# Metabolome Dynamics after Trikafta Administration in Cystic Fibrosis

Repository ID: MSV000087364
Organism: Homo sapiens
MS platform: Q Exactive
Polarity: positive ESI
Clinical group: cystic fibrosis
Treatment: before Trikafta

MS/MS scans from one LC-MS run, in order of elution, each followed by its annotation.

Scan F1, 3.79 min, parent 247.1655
m/z 56.0498 intensité 16 <C3H6N+ loss of C8H17NO4>
m/z 57.0338 intensité 2 <C3H5O+ loss of C8H18N2O3>
m/z 58.0653 intensité 5 <C3H8N+ loss of C8H15NO4>
m/z 74.0600 intensité 83 <C3H8NO+ loss of C8H15NO3>
m/z 83.9017 intensité 1
m/z 84.0443 intensité 9 <C4H6NO+ loss of C7H17NO3>
m/z 86.0964 intensité 100 <C5H12N+ loss of C6H11NO4>
m/z 87.0946 intensité 2
m/z 87.0996 intensité 10
m/z 101.0710 intensité 3 <C4H9N2O+ loss of C7H14O3>
m/z 142.1231 intensité 2 <C8H16NO+ loss of C3H7NO3>
m/z 146.1176 intensité 90 <C7H16NO2+ loss of C4H7NO2>
m/z 169.1329 intensité 3 <C9H17N2O+ loss of C2H6O3>
m/z 181.8491 intensité 1
m/z 187.1439 intensité 24 <C9H19N2O2+ loss of C2H4O2>
m/z 215.1391 intensité 4 <C10H19N2O3+ loss of CH4O>
m/z 229.1544 intensité 9 <C11H21N2O3+ loss of H2O>
m/z 247.1652 intensité 25 <C11H23N2O4+ (precursor)>
Interpretation: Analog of Thr-Ile (CCC(C)C(NC(=O)C(N)C(C)O)C(=O)O); mass difference +14.0157, +CH2. So [M+H]+ of C11H22N2O4. Likely change: one more CH2 (methylated form or homolog). The scaffold is a hypothesis.

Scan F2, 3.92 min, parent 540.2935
m/z 70.0652 intensité 59 <C4H8N+>
m/z 84.0807 intensité 9 <C5H10N+>
m/z 86.0965 intensité 14 <C5H12N+>
m/z 110.0712 intensité 10 <C5H8N3+>
m/z 112.0868 intensité 14 <C5H10N3+>
m/z 113.0705 intensité 6 <C5H9N2O+>
m/z 115.0864 intensité 18 <C5H11N2O+>
m/z 120.0806 intensité 48 <C8H10N+>
m/z 138.0661 intensité 6 <C6H8N3O+>
m/z 141.1027 intensité 6 <C7H13N2O+>
m/z 211.1188 intensité 31 <C9H15N4O2+>
m/z 246.1559 intensité 6 <C9H20N5O3+>
m/z 259.1552 intensité 9 <C14H19N4O+>
m/z 266.9182 intensité 5
m/z 352.8780 intensité 5
m/z 407.8822 intensité 5
m/z 449.1649 intensité 6
m/z 540.2915 intensité 100 <C27H38N7O5+ (precursor)>
Interpretation: Ion C27H38N7O5+, likely [M+H]+ of C27H37N7O5; structure open. Confidence 0.96.
Ranked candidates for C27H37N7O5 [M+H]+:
- CC(N)C(=O)NC(CCCNC(=N)N)C(=O)NC(Cc1ccccc1)C(=O)NC(Cc1ccccc1)C(=O)O (in silico) 0.16
- other 0.84

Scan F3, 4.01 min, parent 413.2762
m/z 70.0652 intensité 100 <C4H8N+>
m/z 72.0807 intensité 5 <C4H10N+>
m/z 84.0808 intensité 6 <C5H10N+>
m/z 86.0964 intensité 19 <C5H12N+>
m/z 129.1031 intensité 2
m/z 130.0347 intensité 2
m/z 141.8816 intensité 2
m/z 157.1342 intensité 2
m/z 183.1488 intensité 3
m/z 229.1544 intensité 64 <C11H21N2O3+ loss of C9H16N2O2>
m/z 259.2388 intensité 2
m/z 268.9786 intensité 2
m/z 315.2382 intensité 3
Interpretation: Ion C20H37N4O5+, likely [M+H]+ of C20H36N4O5; structure open. Likely class: Polypeptides. Confidence 0.98.

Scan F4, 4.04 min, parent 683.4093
m/z 70.0651 intensité 100 <C4H8N+>
m/z 72.0808 intensité 82 <C4H10N+>
m/z 127.0866 intensité 22 <C6H11N2O+>
m/z 129.1024 intensité 6 <C6H13N2O+>
m/z 155.0816 intensité 93 <C7H11N2O2+>
m/z 195.0758 intensité 8 <C9H11N2O3+>
m/z 214.1187 intensité 8 <C9H16N3O3+>
m/z 226.1551 intensité 17 <C11H20N3O2+>
m/z 254.1498 intensité 37 <C12H20N3O3+>
m/z 325.2224 intensité 7
m/z 351.1678 intensité 6 <C17H19N8O+>
m/z 353.2175 intensité 13
m/z 368.1921 intensité 12
m/z 450.2341 intensité 15 <C21H32N5O6+>
m/z 467.2603 intensité 25 <C21H35N6O6+>
m/z 470.2966 intensité 70 <C22H40N5O6+>
m/z 549.3010 intensité 9 <C21H41N8O9+ loss of C10H14>
m/z 566.3282 intensité 17 <C26H44N7O7+ loss of C5H11NO2>
Interpretation: Ion C31H55N8O9+, likely [M+H]+ of C31H54N8O9; structure open. Confidence 0.97.
Ranked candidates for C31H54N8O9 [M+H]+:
- CC(C)C(N)C(=O)NC(CC(N)=O)C(=O)N1CCCC1C(=O)NCC(=O)NC(C(=O)NC(C(=O)NC(C(=O)O)C(C)C)C(C)C)C(C)C (in silico) 0.10
- other 0.90

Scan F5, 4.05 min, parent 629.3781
m/z 70.0652 intensité 100 <C4H8N+>
m/z 72.0809 intensité 3
m/z 84.0807 intensité 3
m/z 86.0964 intensité 14 <C5H12N+>
m/z 98.0604 intensité 3
m/z 112.0874 intensité 10 <C5H10N3+>
m/z 113.0708 intensité 10 <C5H9N2O+>
m/z 114.1027 intensité 3
m/z 115.0868 intensité 10 <C5H11N2O+>
m/z 116.0707 intensité 12 <C5H10NO2+>
m/z 120.0808 intensité 6 <C8H10N+>
m/z 183.1492 intensité 4
m/z 195.1127 intensité 3
m/z 237.1351 intensité 14 <C11H17N4O2+>
m/z 259.1548 intensité 5
m/z 263.1389 intensité 4 <C14H19N2O3+>
m/z 367.2429 intensité 5
m/z 629.3759 intensité 93 <C31H49N8O6+ (precursor)>
Interpretation: Ion C31H49N8O6+, likely [M+H]+ of C31H48N8O6; structure open. Confidence 1.00.
Ranked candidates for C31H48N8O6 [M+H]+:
- CC(C)CC(N)C(=O)N1CCCC1C(=O)NC(CCCNC(=N)N)C(=O)NC(Cc1ccccc1)C(=O)N1CCCC1C(=O)O (in silico) 0.09
- CCC(C)C(N)C(=O)N1CCCC1C(=O)NC(CCCNC(=N)N)C(=O)NC(Cc1ccccc1)C(=O)N1CCCC1C(=O)O (in silico) 0.04
- other 0.87

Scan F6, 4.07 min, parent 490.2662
m/z 70.0652 intensité 100 <C4H8N+>
m/z 83.0604 intensité 17 <C4H7N2+>
m/z 84.0444 intensité 13 <C4H6NO+>
m/z 86.0964 intensité 6 <C5H12N+>
m/z 91.0543 intensité 2
m/z 101.0710 intensité 5 <C4H9N2O+>
m/z 120.0809 intensité 33 <C8H10N+>
m/z 129.0658 intensité 3
m/z 169.1339 intensité 3
m/z 186.0914 intensité 25 <C12H12NO+>
m/z 203.1179 intensité 5 <C12H15N2O+>
m/z 215.1389 intensité 78 <C10H19N2O3+>
m/z 230.1286 intensité 14 <C13H16N3O+>
m/z 231.1127 intensité 15 <C13H15N2O2+>
m/z 248.1391 intensité 11 <C13H18N3O2+>
m/z 258.1235 intensité 10 <C14H16N3O2+>
m/z 276.1338 intensité 9 <C14H18N3O3+>
m/z 472.2551 intensité 8 <C24H34N5O5+ loss of H2O>
Interpretation: Ion C24H36N5O6+, likely [M+H]+ of C24H35N5O6; structure open. Likely class: Polypeptides. Confidence 1.00.
Ranked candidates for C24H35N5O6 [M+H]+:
- CC(C)C(NC(=O)C1CCCN1C(=O)C(Cc1ccccc1)NC(=O)C(N)CCC(N)=O)C(=O)O (in silico) 0.22
- other 0.78

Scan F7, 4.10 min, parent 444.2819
m/z 70.0652 intensité 14 <C4H8N+>
m/z 83.0604 intensité 28 <C4H7N2+>
m/z 84.0444 intensité 37 <C4H6NO+>
m/z 86.0964 intensité 100 <C5H12N+>
m/z 99.0441 intensité 46 <C5H7O2+>
m/z 101.0711 intensité 12 <C4H9N2O+>
m/z 129.0659 intensité 14 <C5H9N2O2+>
m/z 132.1024 intensité 20 <C6H14NO2+>
m/z 157.1336 intensité 10 <C8H17N2O+>
m/z 196.1446 intensité 29 <C10H18N3O+>
m/z 197.1290 intensité 21 <C10H17N2O2+>
m/z 203.1396 intensité 19 <C9H19N2O3+>
m/z 214.1550 intensité 16 <C10H20N3O2+>
m/z 224.1396 intensité 14 <C11H18N3O2+>
m/z 225.1230 intensité 10 <C11H17N2O3+>
m/z 242.1497 intensité 26 <C11H20N3O3+>
m/z 313.1868 intensité 12 <C14H25N4O4+ loss of C6H13NO2>
m/z 426.2725 intensité 20 <C20H36N5O5+ loss of H2O>
Interpretation: Ion C20H38N5O6+, likely [M+H]+ of C20H37N5O6; structure open. Confidence 0.99.

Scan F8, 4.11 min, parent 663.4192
m/z 70.0652 intensité 100 <C4H8N+>
m/z 72.0808 intensité 16 <C4H10N+>
m/z 84.0808 intensité 26 <C5H10N+>
m/z 86.0963 intensité 34 <C5H12N+>
m/z 110.0713 intensité 98 <C5H8N3+>
m/z 129.1020 intensité 16 <C6H13N2O+>
m/z 136.0872 intensité 11 <C7H10N3+>
m/z 145.0971 intensité 12 <C6H13N2O2+>
m/z 166.0610 intensité 13 <C7H8N3O2+>
m/z 181.1086 intensité 19 <C8H13N4O+>
m/z 209.1036 intensité 41 <C9H13N4O2+>
m/z 235.1185 intensité 38
m/z 322.1861 intensité 10 <C14H28NO7+>
m/z 348.2028 intensité 10
m/z 419.2393 intensité 15 <C20H31N6O4+>
m/z 453.2821 intensité 30 <C21H37N6O5+>
m/z 532.3249 intensité 16 <C26H42N7O5+ loss of C6H13NO2>
m/z 663.4192 intensité 77 <C32H55N8O7+ (precursor)>
Interpretation: Ion C32H55N8O7+, likely [M+H]+ of C32H54N8O7; structure open. Confidence 0.95.

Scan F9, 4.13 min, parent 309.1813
m/z 86.0964 intensité 18 <C5H12N+>
m/z 88.0393 intensité 2
m/z 91.0543 intensité 20 <C7H7+>
m/z 118.0653 intensité 1
m/z 119.0492 intensité 15 <C8H7O+ loss of C8H18N2O3>
m/z 136.0758 intensité 100 <C8H10NO+ loss of C8H15NO3>
m/z 144.1018 intensité 1 <C7H14NO2+ loss of C9H11NO2>
m/z 146.1176 intensité 19 <C7H16NO2+ loss of C9H9NO2>
m/z 147.0439 intensité 2 <C9H7O2+ loss of C7H18N2O2>
m/z 249.1594 intensité 3 <C14H21N2O2+ loss of C2H4O2>
m/z 309.1814 intensité 9 <C16H25N2O4+ (precursor)>
Interpretation: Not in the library, but it fragments like H-Tyr-Leu-OH (CC(C)CC(NC(=O)C(N)Cc1ccc(O)cc1)C(=O)O) offset by +14.0157 = +CH2. Ion C16H25N2O4+, neutral C16H24N2O4. Suggests one more CH2 (methylated form or homolog). The link is tentative.

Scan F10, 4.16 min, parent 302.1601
m/z 55.0545 intensité 16 <C4H7+>
m/z 61.0288 intensité 8 <C2H5O2+>
m/z 69.0336 intensité 97 <C4H5O+>
m/z 72.0808 intensité 10
m/z 83.0490 intensité 37 <C5H7O+>
m/z 85.0285 intensité 33 <C4H5O2+>
m/z 86.0963 intensité 11
m/z 87.0444 intensité 9 <C4H7O2+>
m/z 93.0699 intensité 23 <C7H9+>
m/z 103.0390 intensité 15 <C4H7O3+ loss of C10H17NO3>
m/z 111.0440 intensité 27 <C6H7O2+ loss of C8H17NO4>
m/z 118.9726 intensité 7
m/z 121.0648 intensité 64 <C8H9O+ loss of C6H15NO5>
m/z 129.0547 intensité 72 <C6H9O3+ loss of C8H15NO3>
m/z 147.0657 intensité 48 <C6H11O4+ loss of C8H13NO2>
m/z 165.0757 intensité 100 <C6H13O5+ loss of C8H11NO>
m/z 172.9458 intensité 7
m/z 285.1328 intensité 7 <C14H21O6+ loss of NH3>
Interpretation: Ion formula C14H24NO6+; adduct and structure open. Confidence 1.00.

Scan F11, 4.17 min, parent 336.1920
m/z 69.0699 intensité 8 <C5H9+>
m/z 70.0653 intensité 4 <C4H8N+>
m/z 75.0553 intensité 19 <C2H7N2O+>
m/z 84.0810 intensité 4
m/z 86.0964 intensité 81 <C5H12N+>
m/z 120.0808 intensité 40 <C8H10N+>
m/z 143.1180 intensité 100 <C7H15N2O+ loss of C10H11NO3>
m/z 166.0862 intensité 27 <C9H12NO2+ loss of C8H14N2O2>
m/z 171.1127 intensité 27 <C8H15N2O2+ loss of C9H11NO2>
m/z 281.0507 intensité 3
m/z 296.1485 intensité 3
Interpretation: Ion C17H26N3O4+, likely [M+H]+ of C17H25N3O4; structure open. Confidence 0.98.
Ranked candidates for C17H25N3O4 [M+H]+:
- Gly-Leu-Phe, CC(C)CC(NC(=O)CN)C(=O)NC(Cc1ccccc1)C(=O)O 0.20
- Leu-Gly-Phe, CC(C)CC(N)C(=O)NCC(=O)NC(Cc1ccccc1)C(=O)O 0.05
- Val-Ala-Phe, CC(NC(=O)C(N)C(C)C)C(=O)NC(Cc1ccccc1)C(=O)O 0.04
- other 0.71

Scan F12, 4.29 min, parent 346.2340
m/z 56.0497 intensité 9 <C3H6N+>
m/z 58.0653 intensité 4
m/z 72.0808 intensité 38 <C4H10N+>
m/z 74.0600 intensité 19 <C3H8NO+>
m/z 84.0444 intensité 5 <C4H6NO+>
m/z 86.0964 intensité 25 <C5H12N+>
m/z 101.0711 intensité 25 <C4H9N2O+>
m/z 110.0962 intensité 4
m/z 128.1072 intensité 14 <C7H14NO+>
m/z 129.1024 intensité 7 <C6H13N2O+>
m/z 146.1176 intensité 35 <C7H16NO2+>
m/z 173.1285 intensité 100 <C8H17N2O2+ loss of C8H15NO3>
m/z 201.1234 intensité 50 <C9H17N2O3+ loss of C7H15NO2>
m/z 271.2922 intensité 2
m/z 337.8737 intensité 3
Interpretation: Ion C16H32N3O5+, likely [M+H]+ of C16H31N3O5; structure open. Likely class: Polypeptides. Confidence 0.98.

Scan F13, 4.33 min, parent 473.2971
m/z 70.0651 intensité 11 <C4H8N+>
m/z 72.0808 intensité 69 <C4H10N+>
m/z 82.9431 intensité 5
m/z 84.0444 intensité 13 <C4H6NO+>
m/z 86.0965 intensité 100 <C5H12N+>
m/z 102.0546 intensité 11 <C4H8NO2+>
m/z 129.0658 intensité 6 <C5H9N2O2+>
m/z 132.1021 intensité 7 <C6H14NO2+>
m/z 185.1649 intensité 10 <C10H21N2O+>
m/z 197.1296 intensité 10
m/z 213.1597 intensité 11 <C11H21N2O2+>
m/z 215.1391 intensité 17 <C10H19N2O3+>
m/z 231.1709 intensité 13 <C11H23N2O3+>
m/z 236.8240 intensité 6
m/z 243.1333 intensité 26 <C11H19N2O4+>
m/z 420.0981 intensité 7
Interpretation: Ion C22H41N4O7+, likely [M+H]+ of C22H40N4O7; structure open. Confidence 0.99.

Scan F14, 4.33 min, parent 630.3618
m/z 70.0652 intensité 100 <C4H8N+>
m/z 86.0966 intensité 17 <C5H12N+>
m/z 113.0709 intensité 9 <C5H9N2O+>
m/z 115.0866 intensité 21 <C5H11N2O+>
m/z 116.0708 intensité 12 <C5H10NO2+>
m/z 120.0805 intensité 11 <C8H10N+>
m/z 183.1493 intensité 4 <C10H19N2O+>
m/z 211.1449 intensité 4 <C11H19N2O2+>
m/z 212.1391 intensité 12 <C10H18N3O2+>
m/z 238.1179 intensité 8 <C11H16N3O3+>
m/z 255.1457 intensité 6 <C11H19N4O3+>
m/z 263.1386 intensité 4 <C14H19N2O3+>
m/z 325.2222 intensité 5 <C15H33O7+>
m/z 351.2018 intensité 5 <C17H27N4O4+>
m/z 368.2291 intensité 7 <C17H30N5O4+>
m/z 515.2972 intensité 11 <C26H39N6O5+ loss of C5H9NO2>
m/z 613.3308 intensité 6
m/z 630.3607 intensité 21 <C31H48N7O7+ (precursor)>
Interpretation: Ion C31H48N7O7+, likely [M+H]+ of C31H47N7O7; structure open. Likely class: Polypeptides. Confidence 0.98.

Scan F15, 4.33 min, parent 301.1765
m/z 69.0699 intensité 3
m/z 70.0652 intensité 40 <C4H8N+>
m/z 86.0965 intensité 38 <C5H12N+>
m/z 102.0550 intensité 3
m/z 116.0707 intensité 100 <C5H10NO2+ loss of C9H15NO3>
m/z 158.1176 intensité 37 <C8H16NO2+ loss of C6H9NO3>
m/z 186.1130 intensité 6 <C9H16NO3+ loss of C5H9NO2>
m/z 231.2753 intensité 3
m/z 279.3238 intensité 3
m/z 289.9139 intensité 3
Interpretation: Ion C14H25N2O5+, likely [M+H]+ of C14H24N2O5; structure open. Likely class: Carboxylic acids and derivatives. Confidence 1.00.
Ranked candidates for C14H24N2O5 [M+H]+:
- CCC(C)C(NC(=O)C(C)O)C(=O)N1CCCC1C(=O)O (in silico) 0.14
- other 0.86

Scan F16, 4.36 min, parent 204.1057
m/z 55.0183 intensité 9 <C3H3O+ loss of C6H15NOS>
m/z 55.0546 intensité 31 <C4H7+ loss of C5H11NO2S>
m/z 58.9953 intensité 41 <C2H3S+ loss of C7H15NO2>
m/z 73.0107 intensité 11 <C3H5S+ loss of C6H13NO2>
m/z 76.0216 intensité 17 <C2H6NS+ loss of C7H12O2>
m/z 79.0545 intensité 7 <C6H7+ loss of C3H11NO2S>
m/z 81.0697 intensité 48 <C6H9+ loss of C3H9NO2S>
m/z 83.0856 intensité 10 <C6H11+ loss of C3H7NO2S>
m/z 86.9899 intensité 25 <C3H3OS+ loss of C6H15NO>
m/z 96.9398 intensité 6
m/z 100.1120 intensité 100 <C6H14N+ loss of C3H4O2S>
m/z 105.0005 intensité 20 <C3H5O2S+ loss of C6H13N>
m/z 115.0573 intensité 12 <C6H11S+ loss of C3H7NO2>
m/z 116.0529 intensité 6 <C5H10NS+ loss of C4H8O2>
m/z 141.0735 intensité 13 <C8H13S+ loss of CH5NO2>
m/z 158.0997 intensité 36 <C8H16NS+ loss of CH2O2>
m/z 187.0788 intensité 85 <C9H15O2S+ loss of NH3>
m/z 204.1054 intensité 68 <C9H18NO2S+ (precursor)>
Interpretation: Ion C9H18NO2S+, likely [M+H]+ of C9H17NO2S; structure open. Confidence 0.99.
Ranked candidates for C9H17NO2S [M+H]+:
- 2-pentyl-1,3-thiazolidine-4-carboxylic acid, CCCCCC1NC(C(=O)O)CS1 0.27
- 2-pentan-2-yl-1,3-thiazolidine-4-carboxylic acid, CCCC(C)C1NC(C(=O)O)CS1 0.12
- CC(C)CCC1NC(C(=O)O)CS1 (in silico) 0.04
- CCC(C)CC1NC(C(=O)O)CS1 (in silico) 0.03
- other 0.54

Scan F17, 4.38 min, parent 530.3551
m/z 70.0651 intensité 15 <C4H8N+>
m/z 72.0808 intensité 100 <C4H10N+>
m/z 74.0601 intensité 15 <C3H8NO+>
m/z 84.0444 intensité 9 <C4H6NO+>
m/z 86.0964 intensité 20 <C5H12N+>
m/z 101.0709 intensité 12 <C4H9N2O+>
m/z 130.0653 intensité 11 <C9H8N+>
m/z 132.0809 intensité 17 <C9H10N+>
m/z 159.0917 intensité 74 <C10H11N2+>
m/z 171.1498 intensité 18 <C9H19N2O+>
m/z 173.1284 intensité 64 <C8H17N2O2+>
m/z 199.1438 intensité 14 <C10H19N2O2+>
m/z 201.1236 intensité 49 <C9H17N2O3+>
m/z 231.1699 intensité 11 <C11H23N2O3+>
m/z 300.1918 intensité 42 <C14H26N3O4+>
m/z 304.1653 intensité 12
m/z 399.2602 intensité 14 <C19H35N4O5+ loss of C6H13NO2>
m/z 413.1461 intensité 8
Interpretation: Ion C25H48N5O7+, likely [M+H]+ of C25H47N5O7; structure open. Confidence 0.98.
Ranked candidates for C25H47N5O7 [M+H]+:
- CC(C)CC(NC(=O)C(NC(=O)C(NC(=O)C(NC(=O)C(N)C(C)O)C(C)C)C(C)C)C(C)C)C(=O)O (in silico) 0.08
- CCC(C)C(NC(=O)C(NC(=O)C(NC(=O)C(NC(=O)C(N)C(C)O)C(C)C)C(C)C)C(C)C)C(=O)O (in silico) 0.03
- other 0.89

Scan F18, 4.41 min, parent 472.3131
m/z 69.0700 intensité 7 <C5H9+>
m/z 70.0650 intensité 2
m/z 72.0807 intensité 3
m/z 86.0964 intensité 100 <C5H12N+>
m/z 87.0551 intensité 6 <C3H7N2O+>
m/z 96.0808 intensité 4
m/z 98.0237 intensité 4
m/z 110.0964 intensité 2
m/z 138.0912 intensité 3
m/z 141.1020 intensité 12 <C7H13N2O+>
m/z 143.1178 intensité 3
m/z 155.1178 intensité 17 <C8H15N2O+>
m/z 183.1129 intensité 10 <C9H15N2O2+>
m/z 200.1392 intensité 50 <C9H18N3O2+>
m/z 209.1642 intensité 2
m/z 228.1341 intensité 32 <C10H18N3O3+>
m/z 245.1858 intensité 14 <C12H25N2O3+>
m/z 341.2175 intensité 13 <C16H29N4O4+ loss of C6H13NO2>
Interpretation: Ion C22H42N5O6+, likely [M+H]+ of C22H41N5O6; structure open. Confidence 0.99.

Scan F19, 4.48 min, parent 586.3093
m/z 70.0652 intensité 100 <C4H8N+>
m/z 72.0808 intensité 15 <C4H10N+>
m/z 84.0444 intensité 5 <C4H6NO+>
m/z 86.0966 intensité 19 <C5H12N+>
m/z 102.0549 intensité 5 <C4H8NO2+>
m/z 108.1186 intensité 4
m/z 146.1176 intensité 5 <C7H16NO2+>
m/z 173.1287 intensité 11 <C8H17N2O2+>
m/z 181.0605 intensité 8 <C8H9N2O3+>
m/z 215.1382 intensité 19 <C10H19N2O3+>
m/z 216.1418 intensité 6
m/z 218.2406 intensité 4
m/z 227.0646 intensité 5
m/z 243.1704 intensité 78 <C12H23N2O3+>
m/z 323.3322 intensité 4
m/z 545.2814 intensité 5 <C24H41N4O10+ loss of C2H3N>
Interpretation: Ion C26H44N5O10+, likely [M+H]+ of C26H43N5O10; structure open. Confidence 0.96.

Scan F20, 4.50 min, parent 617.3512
m/z 69.0700 intensité 9 <C5H9+>
m/z 70.0651 intensité 5 <C4H8N+>
m/z 74.0600 intensité 7 <C3H8NO+>
m/z 84.0444 intensité 4
m/z 86.0965 intensité 100 <C5H12N+>
m/z 114.0550 intensité 11 <C5H8NO2+>
m/z 130.0868 intensité 8 <C6H12NO2+>
m/z 143.1178 intensité 13 <C7H15N2O+>
m/z 171.0766 intensité 4 <C7H11N2O3+>
m/z 203.1024 intensité 6 <C8H15N2O4+>
m/z 254.1510 intensité 4
m/z 256.1663 intensité 11 <C12H22N3O3+>
m/z 272.1603 intensité 5 <C12H22N3O4+>
m/z 284.1602 intensité 13 <C13H22N3O4+>
m/z 334.1945 intensité 8
m/z 367.1980 intensité 4 <C17H27N4O5+>
m/z 385.2071 intensité 11
m/z 468.2456 intensité 9 <C21H34N5O7+ loss of C6H15NO3>
Interpretation: Ion C27H49N6O10+, likely [M+H]+ of C27H48N6O10; structure open. Confidence 0.91.

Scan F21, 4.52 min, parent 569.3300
m/z 70.0650 intensité 8 <C4H8N+>
m/z 72.0808 intensité 44 <C4H10N+>
m/z 84.0444 intensité 100 <C4H6NO+>
m/z 86.0964 intensité 42 <C5H12N+>
m/z 101.0710 intensité 90 <C4H9N2O+>
m/z 118.0863 intensité 9 <C5H12NO2+>
m/z 129.0654 intensité 4 <C5H9N2O2+>
m/z 183.1128 intensité 41 <C9H15N2O2+>
m/z 196.1437 intensité 5 <C10H18N3O+>
m/z 197.1280 intensité 4 <C10H17N2O2+>
m/z 211.1077 intensité 18 <C10H15N2O3+>
m/z 228.1342 intensité 8 <C10H18N3O3+>
m/z 231.1697 intensité 10 <C11H23N2O3+>
m/z 256.1304 intensité 4
m/z 339.1659 intensité 93 <C15H23N4O5+>
m/z 407.2234 intensité 5 <C15H31N6O7+ loss of C11H14O>
m/z 424.2534 intensité 9
m/z 452.2507 intensité 19 <C21H34N5O6+ loss of C5H11NO2>
Interpretation: Ion C26H45N6O8+, likely [M+H]+ of C26H44N6O8; structure open. Likely class: Polypeptides. Confidence 0.93.
Ranked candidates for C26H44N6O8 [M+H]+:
- CCC(C)C(NC(=O)C(CCC(N)=O)NC(=O)C(NC(=O)C1CCC(=O)N1)C(C)C)C(=O)NC(C(=O)O)C(C)C (in silico) 0.06
- CC(C)CC(NC(=O)C(CCC(N)=O)NC(=O)C(NC(=O)C1CCC(=O)N1)C(C)C)C(=O)NC(C(=O)O)C(C)C (in silico) 0.05
- other 0.89

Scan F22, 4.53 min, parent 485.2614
m/z 70.0653 intensité 2
m/z 80.9164 intensité 1
m/z 84.0443 intensité 15 <C4H6NO+>
m/z 86.0964 intensité 100 <C5H12N+>
m/z 102.0548 intensité 4
m/z 127.0952 intensité 1
m/z 132.1019 intensité 7 <C6H14NO2+>
m/z 167.0814 intensité 2
m/z 195.0762 intensité 2
m/z 213.0873 intensité 2
m/z 241.0816 intensité 3
m/z 245.1855 intensité 11 <C12H25N2O3+>
m/z 326.1714 intensité 3
m/z 354.1642 intensité 8
Interpretation: Ion formula C22H37N4O8+; adduct and structure open. Confidence 0.96.

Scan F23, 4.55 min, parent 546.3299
m/z 63.0729 intensité 3
m/z 70.0651 intensité 100 <C4H8N+>
m/z 72.0808 intensité 23 <C4H10N+>
m/z 86.0964 intensité 10 <C5H12N+>
m/z 120.0808 intensité 41 <C8H10N+>
m/z 143.8660 intensité 4
m/z 183.1497 intensité 4 <C10H19N2O+>
m/z 191.1179 intensité 17 <C11H15N2O+>
m/z 218.9026 intensité 4
m/z 219.1130 intensité 17 <C12H15N2O2+>
m/z 229.1546 intensité 97 <C11H21N2O3+>
m/z 246.3082 intensité 5
m/z 540.8690 intensité 4
Interpretation: Ion C28H44N5O6+, likely [M+H]+ of C28H43N5O6; structure open. Confidence 0.99.

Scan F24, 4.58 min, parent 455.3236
m/z 64.9643 intensité 2
m/z 65.0056 intensité 2
m/z 69.0701 intensité 4
m/z 70.0652 intensité 26 <C4H8N+>
m/z 86.0964 intensité 100 <C5H12N+>
m/z 116.0706 intensité 19 <C5H10NO2+>
m/z 199.1808 intensité 15 <C11H23N2O+>
m/z 225.2856 intensité 2
m/z 227.1752 intensité 47 <C12H23N2O2+>
m/z 229.1545 intensité 30 <C11H21N2O3+>
m/z 286.0841 intensité 2
m/z 295.2382 intensité 3
m/z 340.2595 intensité 9 <C18H34N3O3+ loss of C5H9NO2>
m/z 352.9844 intensité 2
Interpretation: Ion C23H43N4O5+, likely [M+H]+ of C23H42N4O5; structure open. Confidence 0.96.

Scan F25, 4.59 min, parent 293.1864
m/z 84.0634 intensité 1
m/z 86.0965 intensité 21 <C5H12N+>
m/z 103.0543 intensité 4
m/z 120.0809 intensité 100 <C8H10N+ loss of C8H15NO3>
m/z 146.1173 intensité 19 <C7H16NO2+ loss of C9H9NO>
m/z 233.1658 intensité 2
m/z 293.1873 intensité 8 <C16H25N2O3+ (precursor)>
Interpretation: Ion C16H25N2O3+, likely [M+H]+ of C16H24N2O3; structure open. Likely class: Carboxylic acids and derivatives. Confidence 1.00.
Ranked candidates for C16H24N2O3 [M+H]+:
- COC(=O)C(CC(C)C)NC(=O)C(N)Cc1ccccc1 0.46
- COC(=O)C(Cc1ccccc1)NC(=O)C(N)CC(C)C 0.07
- CCC(C)C(NC(=O)C(N)Cc1ccccc1)C(=O)OC (in silico) 0.03
- other 0.44

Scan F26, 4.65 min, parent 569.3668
m/z 70.0652 intensité 100 <C4H8N+>
m/z 86.0964 intensité 72 <C5H12N+>
m/z 89.9256 intensité 6
m/z 127.0862 intensité 15 <C6H11N2O+>
m/z 155.0702 intensité 9 <C8H11O3+>
m/z 155.0816 intensité 55 <C7H11N2O2+>
m/z 184.1073 intensité 12 <C8H14N3O2+>
m/z 209.0285 intensité 8
m/z 210.2596 intensité 7
m/z 212.1031 intensité 58 <C9H14N3O3+>
m/z 228.1351 intensité 8 <C10H18N3O3+>
m/z 297.1935 intensité 32 <C16H27NO4+•>
m/z 325.1870 intensité 21 <C15H25N4O4+>
m/z 370.8689 intensité 9
m/z 381.6841 intensité 8
m/z 410.2772 intensité 11 <C20H36N5O4+ loss of C7H13NO3>
m/z 438.2693 intensité 39
m/z 569.3662 intensité 68 <C27H49N6O7+ (precursor)>
Interpretation: Ion C27H49N6O7+, likely [M+H]+ of C27H48N6O7; structure open. Confidence 0.99.

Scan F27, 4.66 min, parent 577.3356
m/z 83.0604 intensité 6 <C4H7N2+>
m/z 84.0444 intensité 8 <C4H6NO+>
m/z 86.0964 intensité 22 <C5H12N+>
m/z 101.0708 intensité 4
m/z 120.0808 intensité 100 <C8H10N+>
m/z 143.1178 intensité 19 <C7H15N2O+>
m/z 165.1022 intensité 13 <C9H13N2O+>
m/z 171.1124 intensité 3
m/z 197.1281 intensité 6 <C10H17N2O2+>
m/z 242.1497 intensité 12 <C11H20N3O3+>
m/z 243.1334 intensité 7 <C11H19N2O4+>
m/z 260.1604 intensité 6 <C11H22N3O4+>
m/z 276.1341 intensité 21 <C14H18N3O3+>
m/z 318.1811 intensité 5 <C17H24N3O3+>
m/z 335.2080 intensité 3
m/z 390.2014 intensité 4 <C20H28N3O5+ loss of C8H17N3O2>
m/z 407.2282 intensité 8 <C20H31N4O5+ loss of C8H14N2O2>
m/z 446.2388 intensité 4 <C22H32N5O5+ loss of C6H13NO2>
Interpretation: Ion C28H45N6O7+, likely [M+H]+ of C28H44N6O7; structure open. Confidence 1.00.

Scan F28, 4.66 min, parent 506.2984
m/z 86.0964 intensité 100 <C5H12N+>
m/z 87.0552 intensité 4
m/z 96.0806 intensité 2
m/z 98.0238 intensité 4
m/z 113.1074 intensité 3
m/z 120.0808 intensité 11 <C8H10N+>
m/z 138.0913 intensité 6 <C8H12NO+>
m/z 141.1023 intensité 12 <C7H13N2O+>
m/z 155.1179 intensité 14 <C8H15N2O+>
m/z 166.0865 intensité 5 <C9H12NO2+>
m/z 183.1131 intensité 10 <C9H15N2O2+>
m/z 200.1394 intensité 35 <C9H18N3O2+>
m/z 209.1649 intensité 2
m/z 228.1340 intensité 22 <C10H18N3O3+>
m/z 236.1755 intensité 2
m/z 279.1701 intensité 14 <C15H23N2O3+>
m/z 282.1808 intensité 3
m/z 341.2181 intensité 20 <C16H29N4O4+ loss of C9H11NO2>
Interpretation: Ion C25H40N5O6+, likely [M+H]+ of C25H39N5O6; structure open. Confidence 0.96.

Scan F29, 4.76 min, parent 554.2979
m/z 83.0603 intensité 1
m/z 84.0444 intensité 5 <C4H6NO+>
m/z 86.0964 intensité 12 <C5H12N+>
m/z 101.0707 intensité 2
m/z 103.0542 intensité 3
m/z 120.0808 intensité 100 <C8H10N+>
m/z 131.0491 intensité 3
m/z 165.1023 intensité 20 <C9H13N2O+>
m/z 166.0862 intensité 3
m/z 186.0915 intensité 2
m/z 196.1440 intensité 2
m/z 197.1283 intensité 1
m/z 214.0865 intensité 1
m/z 242.0811 intensité 4 <C14H12NO3+>
m/z 259.1074 intensité 7 <C14H15N2O3+>
m/z 276.1341 intensité 35 <C14H18N3O3+>
m/z 279.1703 intensité 6 <C15H23N2O3+>
m/z 389.2176 intensité 7 <C20H29N4O4+ loss of C9H11NO2>
Interpretation: Ion C29H40N5O6+, likely [M+H]+ of C29H39N5O6; structure open. Confidence 1.00.
Ranked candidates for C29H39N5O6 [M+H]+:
- CC(C)CC(NC(=O)C(CCC(N)=O)NC(=O)C(N)Cc1ccccc1)C(=O)NC(Cc1ccccc1)C(=O)O (in silico) 0.11
- CCC(C)C(NC(=O)C(CCC(N)=O)NC(=O)C(N)Cc1ccccc1)C(=O)NC(Cc1ccccc1)C(=O)O (in silico) 0.06
- other 0.83
